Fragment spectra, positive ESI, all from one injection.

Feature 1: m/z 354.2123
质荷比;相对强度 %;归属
70.0655;8;C4H8N+
88.0759;9;C4H10NO+
89.0598;13;C4H9O2+
116.0707;100;C5H10NO2+
160.0973;55;C7H14NO3+ (loss of C8H18O5)
204.1068;5;
204.1229;26;C9H18NO4+ (loss of C6H14O4)
248.1498;23;C11H22NO5+ (loss of C4H10O3)
292.1747;9;
336.2015;38;C15H30NO7+ (loss of H2O)
Composition C15H32NO8+; not identified further. tR 109 s.

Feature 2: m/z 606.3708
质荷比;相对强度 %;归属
73.0651;1;
87.0443;100;C4H7O2+
89.0599;26;C4H9O2+
131.0704;4;C6H11O3+
133.0861;16;C6H13O3+
177.1126;4;
219.1234;3;
Likely formula C26H52O14 ([M+NH4]+, ion C26H56NO14+). Class: Carboxylic acids and derivatives. tR 181 s.
Structure candidates for C26H52O14 [M+NH4]+, most likely first: CC(=O)OCCOCCOCCOCCOCCOCCOCCOCCOCCOCCOCCOCCO (in silico) (0.23); something else (0.77)

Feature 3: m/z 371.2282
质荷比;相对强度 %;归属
87.0442;4;C4H7O2+
89.0599;100;C4H9O2+ from *CCOCCO
107.0705;3;
133.0860;53;C6H13O3+ from *CCOCCOCCO
177.1126;10;C8H17O4+ from *CCOCCOCCOCCO
221.1389;1;
283.1745;1;
327.2014;1;
371.2303;3;precursor
C16H34O9, seen as [M+H]+; assigned to Octaethylene glycol, OCCOCCOCCOCCOCCOCCOCCOCCO. Class: Organooxygen compounds. tR 154 s.
Structure candidates for C16H34O9 [M+H]+, most likely first: Octaethylene glycol, OCCOCCOCCOCCOCCOCCOCCOCCO (0.92); something else (0.08)

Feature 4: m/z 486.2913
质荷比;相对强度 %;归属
70.0654;21;C4H8N+
72.0811;7;C4H10N+
86.0967;5;C5H12N+
87.0441;4;C4H7O2+
88.0756;6;C4H10NO+
89.0598;24;C4H9O2+
99.8606;3;
114.0915;21;C6H12NO+
116.0707;34;C5H10NO2+
118.0867;5;C5H12NO2+
122.0010;4;
133.0860;8;C6H13O3+
160.0973;16;C7H14NO3+
204.1235;64;C9H18NO4+
220.1543;24;C10H22NO4+
248.1495;100;C11H22NO5+
264.1813;21;C12H26NO5+
292.1754;99;C13H26NO6+ (loss of C8H18O5)
308.2093;9;
336.2021;60;C15H30NO7+ (loss of C6H14O4)
380.2278;16;C17H34NO8+ (loss of C4H10O3)
458.2955;15;C20H44NO10+ (loss of CO)
468.2816;8;C21H42NO10+ (loss of H2O)
486.2856;8;
Tentative composition C21H44NO11+. tR 150 s.

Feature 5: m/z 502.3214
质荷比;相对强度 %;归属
70.0655;42;C4H8N+
72.0812;5;C4H10N+
84.0812;5;C5H10N+
86.0965;6;C5H12N+
88.0759;5;C4H10NO+
89.0599;12;C4H9O2+
96.0445;4;C5H6NO+
96.0809;5;C6H10N+
101.9408;3;
114.0915;40;C6H12NO+
116.1071;4;C6H14NO+
129.1023;3;
132.1020;5;C6H14NO2+
176.1285;30;C8H18NO3+
180.9933;3;
181.0484;3;
220.1550;24;C10H22NO4+
246.1709;5;C12H24NO4+
264.1806;22;C12H26NO5+
290.1969;7;
308.2074;23;C14H30NO6+ (loss of C8H18O5)
316.6727;3;
334.2231;5;
352.2332;9;C16H34NO7+ (loss of C6H14O4)
484.3107;12;C22H46NO10+ (loss of H2O)
500.2917;3;
502.3232;100;precursor
Likely formula C22H47NO11 ([M+H]+, ion C22H48NO11+). tR 129 s.
Structure candidates for C22H47NO11 [M+H]+, most likely first: OCCOCCOCCOCCOCCNCCOCCOCCOCCOCCOCCO (0.08); OCCOCCOCCOCCNCCOCCOCCOCCOCCOCCOCCO (0.06); OCCOCCOCCOCCOCCN(CCO)CCOCCOCCOCCOCCO (in silico) (0.03); something else (0.83)

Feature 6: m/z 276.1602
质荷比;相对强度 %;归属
79.0545;4;C6H7+ (loss of C10H15NO3)
91.0544;2;C7H7+ (loss of C9H15NO3)
104.0706;1;C4H10NO2+ (loss of C12H12O)
105.0699;2;C8H9+ (loss of C8H13NO3)
107.0857;13;C8H11+ (loss of C8H11NO3)
108.0446;4;C6H6NO+ (loss of C10H16O2)
109.0651;1;C7H9O+ (loss of C9H13NO2)
109.1011;1;
110.0602;1;C6H8NO+ (loss of C10H14O2)
118.0864;7;C5H12NO2+ (loss of C11H10O)
125.0468;1;
138.0551;1;C7H8NO2+ (loss of C9H14O)
139.0629;1;
140.0706;2;C7H10NO2+ (loss of C9H12O)
155.0578;2;C7H9NO3+•
168.0658;8;C8H10NO3+ (loss of C8H12)
169.0736;1;
170.0814;14;C8H12NO3+ (loss of C8H10)
179.0580;1;
180.0656;1;
190.0865;2;C11H12NO2+ (loss of C5H10O)
194.0813;18;C10H12NO3+ (loss of C6H10)
230.1174;1;C14H16NO2+ (loss of C2H6O)
234.1133;3;C13H16NO3+ (loss of C3H6)
244.1334;2;C15H18NO2+ (loss of CH4O)
245.1415;1;
246.1125;4;C14H16NO3+ (loss of C2H6)
276.1599;100;precursor
Composition C16H22NO3+; not identified further. tR 191 s.

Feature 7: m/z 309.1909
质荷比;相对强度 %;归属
73.0651;4;
87.0442;12;C4H7O2+
89.0599;100;C4H9O2+
107.0705;3;
117.0911;2;
131.0704;2;
133.0860;34;C6H13O3+ (loss of C8H16O4)
177.1127;3;
Likely formula C14H28O7 ([M+H]+, ion C14H29O7+). tR 146 s.
Structure candidates, most likely first: 21-Crown-7, C1COCCOCCOCCOCCOCCOCCO1 as [M+H]+ (0.41); heptaethylene glycol, OCCOCCOCCOCCOCCOCCOCCO as [M+H-H2O]+ (0.40); something else (0.19)

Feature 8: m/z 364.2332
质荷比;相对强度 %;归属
79.0545;1;
89.0599;2;
124.1123;3;
170.1180;2;
194.1390;3;
196.1335;52;C11H18NO2+ (loss of C6H16O5)
214.1441;100;C11H20NO3+ (loss of C6H14O4)
240.1599;1;
346.2230;12;C17H32NO6+ (loss of H2O)
364.2339;4;precursor
Likely formula C17H33NO7 ([M+H]+, ion C17H34NO7+). tR 170 s.
Structure candidates for C17H33NO7 [M+H]+, most likely first: O=C(O)CCCCCCCC(=O)NCCOCCOCCOCCO (in silico) (0.19); something else (0.81)

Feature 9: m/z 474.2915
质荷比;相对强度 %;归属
87.0442;100;C4H7O2+
89.0598;20;C4H9O2+
131.0703;3;
133.0860;12;C6H13O3+
177.1124;3;
219.1230;2;
457.2647;2;
Likely formula C20H40O11 ([M+NH4]+, ion C20H44NO11+). Class: Organooxygen compounds. tR 169 s.
Structure candidates for C20H40O11 [M+NH4]+, most likely first: CC(=O)OCCOCCOCCOCCOCCOCCOCCOCCOCCO (in silico) (0.23); something else (0.77)

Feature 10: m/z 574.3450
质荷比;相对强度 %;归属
69.0703;5;C5H9+
71.0494;1;
73.0652;2;
79.0545;3;
81.0339;1;
81.0701;2;
83.0496;1;
87.0441;3;
89.0599;32;C4H9O2+
97.0650;3;
99.0442;2;
99.0805;2;
125.0599;6;C7H9O2+
131.0706;1;
133.0860;16;C6H13O3+
141.0908;2;
143.0704;8;C7H11O3+
151.0753;2;
169.0862;22;C9H13O3+
177.1117;5;C8H17O4+
181.0495;2;
187.0967;100;C9H15O4+
231.1230;17;C11H19O5+
257.1382;1;
275.1495;15;C13H23O6+
319.1756;7;
363.2015;3;
539.3076;4;
Likely formula C25H48O13 ([M+NH4]+, ion C25H52NO13+). tR 191 s.
Structure candidates for C25H48O13 [M+NH4]+, most likely first: O=C(O)CCCCCC(=O)OCCOCCOCCOCCOCCOCCOCCOCCOCCO (in silico) (0.19); something else (0.81)

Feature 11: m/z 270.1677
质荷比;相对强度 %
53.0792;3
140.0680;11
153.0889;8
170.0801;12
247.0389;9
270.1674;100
No annotation. tR 99 s.

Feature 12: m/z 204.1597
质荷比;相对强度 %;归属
60.0449;2;
70.0655;12;C4H8N+ (loss of C6H14O3)
71.0859;10;C5H11+ (loss of C5H11NO3)
84.0445;1;
88.0758;100;C4H10NO+ (loss of C6H12O2)
96.0443;1;
99.0806;8;C6H11O+ (loss of C4H11NO2)
106.0864;96;C4H12NO2+ (loss of C6H10O)
114.0550;1;
126.0550;2;
138.0551;1;
143.1068;65;C8H15O2+ (loss of C2H7NO)
186.1487;4;C10H20NO2+ (loss of H2O)
204.1598;14;precursor
Composition C10H22NO3+; not identified further. Class: Fatty Acyls. tR 150 s.

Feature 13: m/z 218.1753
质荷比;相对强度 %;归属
54.0747;4;
79.9709;4;
88.0758;11;C4H10NO+ (loss of C7H14O2)
93.9468;4;
98.0605;4;C5H8NO+ (loss of C6H16O2)
106.0863;6;C4H12NO2+ (loss of C7H12O)
155.1309;13;
156.1384;12;C9H18NO+ (loss of C2H6O2)
161.9734;4;
170.1540;5;C10H20NO+ (loss of CH4O2)
171.0654;4;
172.1334;4;C9H18NO2+ (loss of C2H6O)
172.9529;8;
190.9633;5;
194.9435;17;
200.1645;96;C11H22NO2+ (loss of H2O)
218.1754;100;precursor
Likely formula C11H23NO3 ([M+H]+, ion C11H24NO3+). tR 100 s.
Structure candidates for C11H23NO3 [M+H]+, most likely first: 2-hexyl-5-(hydroxymethyl)pyrrolidine-3,4-diol, CCCCCCC1NC(CO)C(O)C1O (0.13); 2-(hydroxymethyl)-5-(4-methylpentyl)pyrrolidine-3,4-diol, CC(C)CCCC1NC(CO)C(O)C1O (0.06); 2-hexylpiperidine-3,4,5-triol, CCCCCCC1NCC(O)C(O)C1O (0.04); something else (0.77)

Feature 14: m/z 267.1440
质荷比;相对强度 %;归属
53.9291;4;
72.0813;5;
73.0287;91;C3H5O2+ (loss of C8H18O5)
89.0598;100;C4H9O2+ (loss of C7H14O5)
99.0444;5;C5H7O2+ (loss of C6H16O5)
133.0860;47;C6H13O3+ (loss of C5H10O4)
177.0546;7;
197.0128;27;
203.0588;6;
215.0236;8;
239.1490;17;C10H23O6+ (loss of CO)
249.1095;14;
Likely formula C11H22O7 ([M+H]+, ion C11H23O7+). Class: Carboxylic acids and derivatives. tR 105 s.
Structure candidates for C11H22O7 [M+H]+, most likely first: O=COCCOCCOCCOCCOCCO (in silico) (0.23); something else (0.77)

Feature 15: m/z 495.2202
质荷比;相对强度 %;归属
70.0656;3;
73.0287;1;
73.0652;1;
87.0443;7;C4H7O2+
89.0599;86;C4H9O2+
98.9843;6;H4O4P+
107.0703;3;
117.0912;1;
124.9999;100;C2H6O4P+
131.0701;2;
133.0860;42;C6H13O3+
143.0109;1;
169.0262;35;C4H10O5P+
177.1125;8;C8H17O4+
187.0368;1;
213.0523;8;C6H14O6P+
231.0628;2;
257.0791;8;C8H18O7P+
275.0891;2;
301.1044;7;C10H22O8P+ (loss of C8H18O5)
319.1147;2;
345.1321;2;
447.3432;1;
495.2202;18;precursor
Likely formula C18H39O13P ([M+H]+, ion C18H40O13P+). Class: Organic phosphoric acids and derivatives. tR 128 s.
Structure candidates for C18H39O13P [M+H]+, most likely first: O=P(O)(O)OCCOCCOCCOCCOCCOCCOCCOCCOCCO (in silico) (0.19); tris[2-[2-(2-hydroxyethoxy)ethoxy]ethyl] phosphate, O=P(OCCOCCOCCO)(OCCOCCOCCO)OCCOCCOCCO (0.05); something else (0.76)

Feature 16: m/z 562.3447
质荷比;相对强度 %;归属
87.0443;100;C4H7O2+
89.0599;26;C4H9O2+
131.0704;4;
133.0861;14;C6H13O3+
175.0969;1;
177.1124;4;
219.1232;3;
Likely formula C24H48O13 ([M+NH4]+, ion C24H52NO13+). Class: Organooxygen compounds. tR 178 s.
Structure candidates for C24H48O13 [M+NH4]+, most likely first: CC(=O)OCCOCCOCCOCCOCCOCCOCCOCCOCCOCCOCCO (in silico) (0.22); something else (0.78)

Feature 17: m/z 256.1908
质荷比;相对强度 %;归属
112.0758;28;C6H10NO+ (loss of C8H16O2)
113.9640;1;
116.0705;2;C5H10NO2+ (loss of C9H16O)
142.0864;1;
156.1021;22;C8H14NO2+ (loss of C6H12O)
182.1542;1;
212.1649;1;
238.1803;1;C14H24NO2+ (loss of H2O)
256.1909;100;precursor
Composition C14H26NO3+; not identified further. tR 105 s.

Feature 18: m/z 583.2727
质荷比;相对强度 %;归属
70.0656;7;
73.0287;2;
73.0650;2;
87.0442;13;C4H7O2+
89.0599;86;C4H9O2+
98.9842;6;H4O4P+
124.9999;100;C2H6O4P+
131.0703;2;
133.0860;35;C6H13O3+
149.1835;1;
169.0263;36;C4H10O5P+
175.0979;1;
177.1125;7;C8H17O4+
193.0022;1;
213.0525;10;C6H14O6P+
221.1418;1;
257.0786;7;C8H18O7P+
275.0896;1;
300.2310;1;
301.1052;7;C10H22O8P+
345.1319;2;
491.4985;1;
526.8051;1;
583.2752;6;precursor
Composition C22H48O15P+; not identified further. Class: Organic phosphoric acids and derivatives. tR 145 s.

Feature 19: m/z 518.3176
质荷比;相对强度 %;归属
87.0443;100;C4H7O2+
89.0599;21;C4H9O2+
131.0704;3;
133.0860;13;C6H13O3+
177.1123;3;
219.1230;2;
501.2919;1;
Likely formula C22H44O12 ([M+NH4]+, ion C22H48NO12+). Class: Carboxylic acids and derivatives. tR 173 s.
Structure candidates for C22H44O12 [M+NH4]+, most likely first: CC(=O)OCCOCCOCCOCCOCCOCCOCCOCCOCCOCCO (in silico) (0.21); COC(=O)CCOCCOCCOCCOCCOCCOCCOCCOCCOCCO (0.03); something else (0.76)

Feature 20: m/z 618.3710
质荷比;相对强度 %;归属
69.0704;5;C5H9+
71.0495;2;
79.0546;5;C6H7+
81.0339;4;C5H5O+
81.0704;3;
83.0494;3;
87.0444;4;C4H7O2+
89.0599;43;C4H9O2+
91.0542;2;
93.0701;2;
95.0491;2;
97.0650;6;C6H9O+
99.0440;2;
107.0863;2;
123.0805;3;
125.0599;8;C7H9O2+
131.0858;2;
133.0861;24;C6H13O3+
141.0913;3;
143.0705;11;C7H11O3+
151.0757;2;
169.0863;25;C9H13O3+
177.1125;5;C8H17O4+
187.0968;100;C9H15O4+
231.1228;22;C11H19O5+
275.1487;16;C13H23O6+
319.1761;7;C15H27O7+
363.2022;2;
Likely formula C27H52O14 ([M+NH4]+, ion C27H56NO14+). tR 194 s.
Structure candidates for C27H52O14 [M+NH4]+, most likely first: O=C(O)CCCCCC(=O)OCCOCCOCCOCCOCCOCCOCCOCCOCCOCCO (in silico) (0.16); something else (0.84)

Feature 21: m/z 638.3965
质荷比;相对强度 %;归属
70.0656;18;
87.0443;16;C4H7O2+
89.0599;100;C4H9O2+
91.9014;6;
101.0598;16;C5H9O2+
133.0861;71;C6H13O3+
136.0764;6;
145.0864;12;C7H13O3+
153.0919;6;C9H13O2+
177.1120;19;C8H17O4+
177.1568;7;
223.9941;7;
302.3189;6;
351.3706;8;
422.1737;6;
496.1531;7;
570.3181;22;
Likely formula C27H56O15 ([M+NH4]+, ion C27H60NO15+). Class: Glycerolipids. tR 162 s.
Structure candidates for C27H56O15 [M+NH4]+, most likely first: OCCOCCOCCOCCOCCOCCOCCOCCOCCOCCOCCOCOCCOCCO (0.11); OCCOCCOCCOCCOCCOCCOCC(O)COCCOCCOCCOCCOCCOCCO (in silico) (0.10); something else (0.79)

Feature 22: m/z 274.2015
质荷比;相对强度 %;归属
70.0654;3;C4H8N+
81.8799;3;
88.0757;15;C4H10NO+ (loss of C10H18O3)
90.9044;2;
95.0486;3;C6H7O+ (loss of C8H21NO3)
116.0708;19;C5H10NO2+ (loss of C9H18O2)
121.0287;5;C7H5O2+ (loss of C7H23NO2)
130.0862;4;C6H12NO2+ (loss of C8H16O2)
132.1019;5;C6H14NO2+ (loss of C8H14O2)
142.0867;15;C7H12NO2+ (loss of C7H16O2)
151.1120;3;
216.0798;3;
247.0978;4;
256.1910;3;C14H26NO3+ (loss of H2O)
274.2014;100;precursor
Composition C14H28NO4+; not identified further. tR 120 s.

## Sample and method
Sample origin: Homo sapiens
Acquired on: Q Exactive
Preparation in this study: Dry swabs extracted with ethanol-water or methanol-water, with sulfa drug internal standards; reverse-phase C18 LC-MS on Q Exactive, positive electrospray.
Material: saliva swab
Treatment: bacteriophage therapy with antibiotics
Time: day 18
Clinical group: Staphylococcus aureus device infection
Method: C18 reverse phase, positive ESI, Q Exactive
Extract: methanol-water (4:1)
Project: Bacteriophage
MassIVE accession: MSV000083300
